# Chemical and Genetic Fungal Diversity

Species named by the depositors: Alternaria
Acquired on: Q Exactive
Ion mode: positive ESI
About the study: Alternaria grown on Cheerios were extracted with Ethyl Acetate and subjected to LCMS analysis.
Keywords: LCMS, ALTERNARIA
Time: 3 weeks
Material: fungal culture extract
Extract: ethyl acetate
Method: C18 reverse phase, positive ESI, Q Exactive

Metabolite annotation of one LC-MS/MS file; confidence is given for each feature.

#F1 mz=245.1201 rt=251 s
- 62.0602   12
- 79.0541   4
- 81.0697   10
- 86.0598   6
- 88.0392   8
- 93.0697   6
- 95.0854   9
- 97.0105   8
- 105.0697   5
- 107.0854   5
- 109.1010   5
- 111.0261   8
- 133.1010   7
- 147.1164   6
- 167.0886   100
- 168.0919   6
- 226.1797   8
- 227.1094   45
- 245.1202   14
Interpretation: Ion formula C12H21O3S+; adduct and structure open. (p = 0.99).
Annotated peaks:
245.1202 precursor
227.1094 C12H19O2S+
167.0886 C10H15S+
147.1164 C11H15+
133.1010 C10H13+
111.0261 C6H7S+
109.1010 C8H13+
107.0854 C8H11+
105.0697 C8H9+
97.0105 C5H5S+
95.0854 C7H11+
93.0697 C7H9+
81.0697 C6H9+
79.0541 C6H7+

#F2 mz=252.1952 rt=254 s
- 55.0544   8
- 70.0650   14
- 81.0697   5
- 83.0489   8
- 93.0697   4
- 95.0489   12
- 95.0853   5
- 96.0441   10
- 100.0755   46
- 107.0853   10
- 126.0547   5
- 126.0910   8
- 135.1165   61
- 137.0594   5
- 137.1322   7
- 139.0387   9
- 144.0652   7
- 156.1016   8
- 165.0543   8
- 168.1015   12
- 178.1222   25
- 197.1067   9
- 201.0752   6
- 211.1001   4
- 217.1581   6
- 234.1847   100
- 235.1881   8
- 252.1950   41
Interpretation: Ion formula C15H26NO2+; adduct and structure open. (p = 1.00).
Annotated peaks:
252.1950 precursor
234.1847 C15H24NO+
217.1581 C15H21O+
178.1222 C11H16NO+
168.1015 C9H14NO2+
156.1016 C8H14NO2+
137.1322 C10H17+
137.0594 C8H9O2+
135.1165 C10H15+
126.0910 C7H12NO+
126.0547 C6H8NO2+
107.0853 C8H11+
100.0755 C5H10NO+
96.0441 C5H6NO+
95.0853 C7H11+
95.0489 C6H7O+
93.0697 C7H9+
83.0489 C5H7O+
81.0697 C6H9+
70.0650 C4H8N+
55.0544 C4H7+

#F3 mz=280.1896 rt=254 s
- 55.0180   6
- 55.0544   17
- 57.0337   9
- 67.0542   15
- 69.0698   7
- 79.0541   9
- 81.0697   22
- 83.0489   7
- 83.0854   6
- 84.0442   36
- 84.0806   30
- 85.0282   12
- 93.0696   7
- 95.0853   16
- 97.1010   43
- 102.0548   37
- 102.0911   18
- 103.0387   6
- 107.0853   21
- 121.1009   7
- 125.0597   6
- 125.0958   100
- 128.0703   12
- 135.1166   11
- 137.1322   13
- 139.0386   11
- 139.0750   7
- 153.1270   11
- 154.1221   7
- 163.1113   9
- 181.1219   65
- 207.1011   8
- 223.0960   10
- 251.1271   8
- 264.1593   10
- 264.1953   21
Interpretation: Ion formula C16H26NO3+; adduct and structure open. This ion alone may not settle the call. (p = 0.98).
Annotated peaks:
264.1593 C15H22NO3+
207.1011 C12H15O3+
181.1219 C11H17O2+
163.1113 C11H15O+
154.1221 C9H16NO+
153.1270 C10H17O+
139.0750 C8H11O2+
139.0386 C7H7O3+
137.1322 C10H17+
135.1166 C10H15+
128.0703 C6H10NO2+
125.0958 C8H13O+
125.0597 C7H9O2+
121.1009 C9H13+
107.0853 C8H11+
103.0387 C4H7O3+
102.0911 C5H12NO+
102.0548 C4H8NO2+
97.1010 C7H13+
95.0853 C7H11+
93.0696 C7H9+
85.0282 C4H5O2+
84.0806 C5H10N+
84.0442 C4H6NO+
83.0854 C6H11+
83.0489 C5H7O+
81.0697 C6H9+
79.0541 C6H7+
69.0698 C5H9+
67.0542 C5H7+
57.0337 C3H5O+
55.0544 C4H7+
55.0180 C3H3O+

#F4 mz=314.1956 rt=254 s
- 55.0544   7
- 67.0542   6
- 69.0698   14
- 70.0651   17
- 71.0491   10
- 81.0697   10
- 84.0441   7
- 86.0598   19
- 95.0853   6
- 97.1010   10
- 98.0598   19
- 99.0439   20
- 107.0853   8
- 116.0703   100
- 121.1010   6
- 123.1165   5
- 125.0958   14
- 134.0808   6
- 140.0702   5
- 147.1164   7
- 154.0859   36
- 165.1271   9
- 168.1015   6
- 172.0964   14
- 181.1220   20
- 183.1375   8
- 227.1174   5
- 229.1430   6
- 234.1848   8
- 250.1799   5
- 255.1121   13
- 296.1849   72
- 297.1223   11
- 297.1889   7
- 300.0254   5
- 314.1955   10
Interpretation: Ion formula C16H28NO5+; adduct and structure open. (p = 1.00).
Annotated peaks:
314.1955 precursor
296.1849 C16H26NO4+
250.1799 C15H24NO2+
234.1848 C15H24NO+
229.1430 C12H21O4+
183.1375 C11H19O2+
181.1220 C11H17O2+
172.0964 C8H14NO3+
168.1015 C9H14NO2+
165.1271 C11H17O+
154.0859 C8H12NO2+
147.1164 C11H15+
140.0702 C7H10NO2+
134.0808 C5H12NO3+
125.0958 C8H13O+
123.1165 C9H15+
121.1010 C9H13+
116.0703 C5H10NO2+
107.0853 C8H11+
99.0439 C5H7O2+
98.0598 C5H8NO+
97.1010 C7H13+
95.0853 C7H11+
86.0598 C4H8NO+
84.0441 C4H6NO+
81.0697 C6H9+
71.0491 C4H7O+
70.0651 C4H8N+
69.0698 C5H9+
67.0542 C5H7+
55.0544 C4H7+

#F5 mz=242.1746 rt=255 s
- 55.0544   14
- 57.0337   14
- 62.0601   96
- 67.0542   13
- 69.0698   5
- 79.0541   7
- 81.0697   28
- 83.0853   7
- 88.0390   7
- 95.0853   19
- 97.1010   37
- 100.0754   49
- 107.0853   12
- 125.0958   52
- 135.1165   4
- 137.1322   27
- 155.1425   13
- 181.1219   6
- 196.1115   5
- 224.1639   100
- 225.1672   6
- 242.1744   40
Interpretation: Ion C13H24NO3+, likely [M+H]+ of C13H23NO3; structure open. (p = 0.86).
Annotated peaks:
242.1744 precursor
224.1639 C13H22NO2+
181.1219 C11H17O2+
155.1425 C10H19O+
137.1322 C10H17+
135.1165 C10H15+
125.0958 C8H13O+
107.0853 C8H11+
100.0754 C5H10NO+
97.1010 C7H13+
95.0853 C7H11+
88.0390 C3H6NO2+
83.0853 C6H11+
81.0697 C6H9+
79.0541 C6H7+
69.0698 C5H9+
67.0542 C5H7+
62.0601 C2H8NO+
57.0337 C3H5O+
55.0544 C4H7+
Possible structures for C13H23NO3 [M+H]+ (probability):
Asenjonamide A, CCCCC=C(C)C(=O)C(C)C(=O)NCCO: 0.22
something else: 0.78

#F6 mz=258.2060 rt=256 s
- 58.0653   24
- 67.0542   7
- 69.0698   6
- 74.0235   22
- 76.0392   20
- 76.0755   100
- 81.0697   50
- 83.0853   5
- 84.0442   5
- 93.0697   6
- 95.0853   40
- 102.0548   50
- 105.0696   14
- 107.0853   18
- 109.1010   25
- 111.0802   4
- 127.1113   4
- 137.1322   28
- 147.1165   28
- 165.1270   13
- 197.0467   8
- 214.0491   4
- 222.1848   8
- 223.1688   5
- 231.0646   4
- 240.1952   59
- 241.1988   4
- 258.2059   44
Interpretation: Ion C14H28NO3+, likely [M+H]+ of C14H27NO3; structure open. (p = 0.97).
Annotated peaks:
258.2059 precursor
240.1952 C14H26NO2+
223.1688 C14H23O2+
222.1848 C14H24NO+
165.1270 C11H17O+
147.1165 C11H15+
137.1322 C10H17+
127.1113 C8H15O+
111.0802 C7H11O+
109.1010 C8H13+
107.0853 C8H11+
105.0696 C8H9+
102.0548 C4H8NO2+
95.0853 C7H11+
93.0697 C7H9+
84.0442 C4H6NO+
83.0853 C6H11+
81.0697 C6H9+
76.0755 C3H10NO+
76.0392 C2H6NO2+
74.0235 C2H4NO2+
69.0698 C5H9+
67.0542 C5H7+
58.0653 C3H8N+

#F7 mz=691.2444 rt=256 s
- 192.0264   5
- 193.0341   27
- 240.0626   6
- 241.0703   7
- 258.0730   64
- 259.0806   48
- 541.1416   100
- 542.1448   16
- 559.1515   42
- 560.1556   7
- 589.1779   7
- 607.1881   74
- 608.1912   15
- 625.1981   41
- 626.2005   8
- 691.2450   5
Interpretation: No annotation.

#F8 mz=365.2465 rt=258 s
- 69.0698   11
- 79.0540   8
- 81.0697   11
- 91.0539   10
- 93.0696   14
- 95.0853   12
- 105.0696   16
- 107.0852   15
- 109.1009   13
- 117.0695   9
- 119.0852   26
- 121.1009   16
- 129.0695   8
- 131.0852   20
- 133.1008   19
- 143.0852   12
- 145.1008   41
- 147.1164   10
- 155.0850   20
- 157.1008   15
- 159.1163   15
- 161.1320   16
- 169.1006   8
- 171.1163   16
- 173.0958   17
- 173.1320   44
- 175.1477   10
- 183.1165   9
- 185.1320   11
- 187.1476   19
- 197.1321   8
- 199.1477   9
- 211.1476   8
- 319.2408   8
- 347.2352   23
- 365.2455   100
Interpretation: Ion formula C25H33O2+; adduct and structure open. (p = 1.00).
Annotated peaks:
365.2455 precursor
347.2352 C25H31O+
319.2408 C24H31+
211.1476 C16H19+
199.1477 C15H19+
197.1321 C15H17+
187.1476 C14H19+
185.1320 C14H17+
183.1165 C14H15+
175.1477 C13H19+
173.1320 C13H17+
173.0958 C12H13O+
171.1163 C13H15+
169.1006 C13H13+
161.1320 C12H17+
159.1163 C12H15+
157.1008 C12H13+
155.0850 C12H11+
147.1164 C11H15+
145.1008 C11H13+
143.0852 C11H11+
133.1008 C10H13+
131.0852 C10H11+
129.0695 C10H9+
121.1009 C9H13+
119.0852 C9H11+
117.0695 C9H9+
109.1009 C8H13+
107.0852 C8H11+
105.0696 C8H9+
95.0853 C7H11+
93.0696 C7H9+
91.0539 C7H7+
81.0697 C6H9+
79.0540 C6H7+
69.0698 C5H9+
